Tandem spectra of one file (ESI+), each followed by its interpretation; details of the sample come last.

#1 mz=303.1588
97.0642 (4, C6H9O+), 201.1260 (4, C14H17O+), 229.1588 (6, C16H21O+ (loss of C2H2O3)), 243.0999 (6, C15H15O3+ (loss of C3H8O)), 243.1364 (9, C16H19O2+ (loss of C2H4O2)), 243.1722 (4), 257.1162 (5, C16H17O3+ (loss of C2H6O)), 257.1527 (24, C17H21O2+ (loss of CH2O2)), 257.1882 (5), 267.1738 (7), 271.1681 (7), 285.1478 (44, C18H21O3+ (loss of H2O)), 285.1840 (19), 303.1584 (100, C18H23O4+ precursor)
Interpretation: Composition C18H23O4+; not identified further. Retention time: 0.2 min.

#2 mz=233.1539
145.1008 (8, C11H13+ (loss of C4H8O2)), 159.0798 (6, C11H11O+ (loss of C4H10O)), 159.1162 (16, C12H15+ (loss of C3H6O2)), 173.0956 (18, C12H13O+ (loss of C3H8O)), 173.1316 (12, C13H17+ (loss of C2H4O2)), 177.0903 (7, C11H13O2+ (loss of C4H8)), 187.1113 (10, C13H15O+ (loss of C2H6O)), 187.1478 (12, C14H19+ (loss of CH2O2)), 205.0851 (8), 205.1216 (11, C13H17O2+ (loss of C2H4)), 215.0694 (10), 215.1062 (12), 215.1425 (13, C15H19O+ (loss of H2O)), 233.1518 (100, C15H21O2+ precursor)
Interpretation: Composition C15H21O2+; not identified further. Retention time: 0.3 min.

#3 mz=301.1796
121.0642 (15, C8H9O+), 147.0800 (7, C10H11O+), 149.0958 (7, C10H13O+), 173.0951 (10, C12H13O+), 241.1216 (7, C16H17O2+ (loss of C3H8O)), 241.1578 (7, C17H21O+ (loss of C2H4O2)), 255.1373 (8, C17H19O2+ (loss of C2H6O)), 255.1736 (8, C18H23O+ (loss of CH2O2)), 255.2088 (8), 265.1579 (12, C19H21O+ (loss of 2 H2O)), 283.0965 (13), 283.1317 (9), 283.1681 (34, C19H23O2+ (loss of H2O)), 301.1782 (100, C19H25O3+ precursor)
Interpretation: Composition C19H25O3+; not identified further. Retention time: 0.3 min.
Possible structures for C19H24O3 [M+H]+ (probability): 12% CC12C=CC(=O)C=C1CCC1C2C(O)CC2(C)C(=O)CCC12; 5% Testolactone, CC12CCC3C(CCC4=CC(=O)C=CC43C)C1CCC(=O)O2; 83% something else

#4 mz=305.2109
109.1003 (9, C8H13+), 193.0487 (28), 231.1364 (11, C15H19O2+ (loss of C4H10O)), 245.1153 (12), 245.1523 (14, C16H21O2+ (loss of C3H8O)), 255.1725 (9, C18H23O+ (loss of CH6O2)), 259.1317 (12), 259.1684 (14, C17H23O2+ (loss of C2H6O)), 269.1895 (12, C19H25O+ (loss of 2 H2O)), 273.1839 (42, C18H25O2+ (loss of CH4O)), 287.1279 (9), 287.1636 (27), 287.1983 (19), 305.2105 (100, C19H29O3+ precursor)
Interpretation: Composition C19H29O3+; not identified further. Retention time: 0.4 min.

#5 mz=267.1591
117.0540 (100, C5H9O3+), 189.1269 (45, C13H17O+ (loss of C2H6O3)), 203.1427 (44, C14H19O+ (loss of CH2O2 + H2O)), 207.1011 (66, C12H15O3+ (loss of C3H8O)), 207.1355 (41), 221.1160 (57, C13H17O3+ (loss of C2H6O)), 225.0916 (46), 225.1267 (46), 231.1375 (40, C15H19O2+ (loss of 2 H2O)), 235.1318 (84, C14H19O3+ (loss of CH4O)), 239.1062 (68), 239.1439 (41), 249.0956 (58), 249.1433 (71)
Interpretation: Composition C15H23O4+; not identified further. Another ion of the same compound would help confirm this. Retention time: 0.4 min.

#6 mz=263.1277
161.0948 (14, C11H13O+), 175.1112 (15, C12H15O+ (loss of C3H4O3)), 189.0904 (21, C12H13O2+ (loss of C3H6O2)), 189.1269 (20, C13H17O+ (loss of C2H2O3)), 189.1632 (18), 203.0684 (16), 203.1055 (52, C13H15O2+ (loss of C2H4O2)), 203.1423 (24), 217.1209 (35, C14H17O2+ (loss of CH2O2)), 231.1005 (18, C14H15O3+ (loss of CH4O)), 231.1373 (15), 245.1159 (43, C15H17O3+ (loss of H2O)), 245.1519 (34), 263.1283 (100, C15H19O4+ precursor)
Interpretation: Composition C15H19O4+; not identified further. Retention time: 0.4 min.

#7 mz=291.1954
107.0849 (9, C8H11+), 135.1162 (11, C10H15+), 149.0959 (9, C10H13O+), 149.1316 (13, C11H17+), 217.1211 (9, C14H17O2+ (loss of C4H10O)), 217.1945 (10, C16H25+ (loss of C2H2O3)), 231.1004 (12), 231.1372 (15, C15H19O2+ (loss of C3H8O)), 245.1161 (10), 245.1525 (14, C16H21O2+ (loss of C2H6O)), 249.1843 (16, C16H25O2+ (loss of C2H2O)), 273.1482 (17), 273.1842 (28, C18H25O2+ (loss of H2O)), 291.1959 (100, C18H27O3+ precursor)
Interpretation: Composition C18H27O3+; not identified further. Retention time: 0.4 min.

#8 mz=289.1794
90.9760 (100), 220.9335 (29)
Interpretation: Unknown. Retention time: 0.6 min.

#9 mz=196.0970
96.0438 (21, C5H6NO+), 101.0591 (14, C5H9O2+ (loss of C5H5NO)), 110.0596 (1, C6H8NO+ (loss of C4H6O2)), 152.0705 (1, C8H10NO2+ (loss of C2H4O)), 164.0697 (1, C9H10NO2+ (loss of CH4O)), 168.0652 (1, C8H10NO3+ (loss of C2H4)), 168.1006 (1, C9H14NO2+ (loss of CO)), 178.0493 (2), 178.0849 (2, C10H12NO2+ (loss of H2O)), 196.0960 (100, C10H14NO3+ precursor)
Interpretation: Composition C10H14NO3+; not identified further. Retention time: 0.9 min.
Possible structures for C10H13NO3 [M+H]+ (probability): 14% 5-(4-oxo-1-pyridinyl)pentanoic acid, O=C(O)CCCCn1ccc(=O)cc1; 3% O=C([O-])CCCC[n+]1cccc(O)c1 (in silico); 83% something else

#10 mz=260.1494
60.0804 (2, C3H10N+), 85.0279 (16, C4H5O2+), 99.0435 (20, C5H7O2+), 117.0540 (4, C5H9O3+), 144.1013 (3, C7H14NO2+), 146.0262 (1), 147.0297 (1), 157.0759 (1), 201.0750 (17, C9H13O5+ (loss of C3H9N)), 214.1072 (2, C10H16NO4+ (loss of C2H6O)), 242.1369 (1, C12H20NO4+ (loss of H2O)), 243.1148 (1), 260.1482 (100, C12H22NO5+ precursor)
Interpretation: Level 3: CAR 5:1;O | C12H21NO5 | [M+H]+. Only the carbons, unsaturation and extra oxygens of the chain are known. Retention time: 0.9 min.

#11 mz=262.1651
60.0805 (1, C3H10N+), 85.0279 (18, C4H5O2+), 132.0837 (1), 144.1015 (2, C7H14NO2+), 145.0491 (19, C6H9O4+), 185.0804 (4, C9H13O4+ (loss of C3H11NO)), 203.0915 (2, C9H15O5+ (loss of C3H9N)), 204.1228 (1, C9H18NO4+ (loss of C3H6O)), 244.0981 (2), 262.1641 (100, C12H24NO5+ precursor)
Interpretation: Lipid: CAR 5:0;O (C12H23NO5, [M+H]+). Only the carbons, unsaturation and extra oxygens of the chain are known. Retention time: 1.0 min.

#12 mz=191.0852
102.0365 (3, C4H8NS+ (loss of C3H7NO2)), 103.0206 (10, C4H7OS+ (loss of C3H8N2O)), 114.0544 (40, C5H8NO2+ (loss of C2H7NS)), 120.0473 (26, C4H10NOS+ (loss of C3H5NO)), 131.0630 (3, C5H11N2S+ (loss of C2H4O2)), 131.0848 (3), 132.0474 (5, C5H10NOS+ (loss of C2H5NO)), 145.0757 (3), 145.1005 (4), 149.0738 (29, C5H13N2OS+ (loss of C2H2O)), 163.1112 (4), 173.0951 (4), 174.0576 (8, C7H12NO2S+ (loss of NH3)), 191.0833 (100, C7H15N2O2S+ precursor)
Interpretation: C7H15N2O2S+; most likely C7H14N2O2S as [M+H]+. No structure assigned. Retention time: 1.0 min.
Possible structures for C7H14N2O2S [M+H]+ (probability): 38% S-[2-(3-aminopropanoylamino)ethyl] ethanethioate, CC(=O)SCCNC(=O)CCN; 4% CC(=O)NCCC(=O)SCCN (in silico); 58% something else

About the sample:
Source given for the study: environmental samples
MS platform: LTQ Orbitrap Elite
Study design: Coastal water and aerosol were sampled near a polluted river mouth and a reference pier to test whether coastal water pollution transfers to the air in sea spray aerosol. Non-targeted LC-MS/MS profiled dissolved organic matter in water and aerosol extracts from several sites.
Material: seawater or river water
Latitude and longitude as deposited: 32.55 N, 117.08 W
Site: Tijuana River
Method: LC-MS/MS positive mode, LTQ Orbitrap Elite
Extract: PPL solid-phase extraction
Setting: river water (Tijuana River)
Data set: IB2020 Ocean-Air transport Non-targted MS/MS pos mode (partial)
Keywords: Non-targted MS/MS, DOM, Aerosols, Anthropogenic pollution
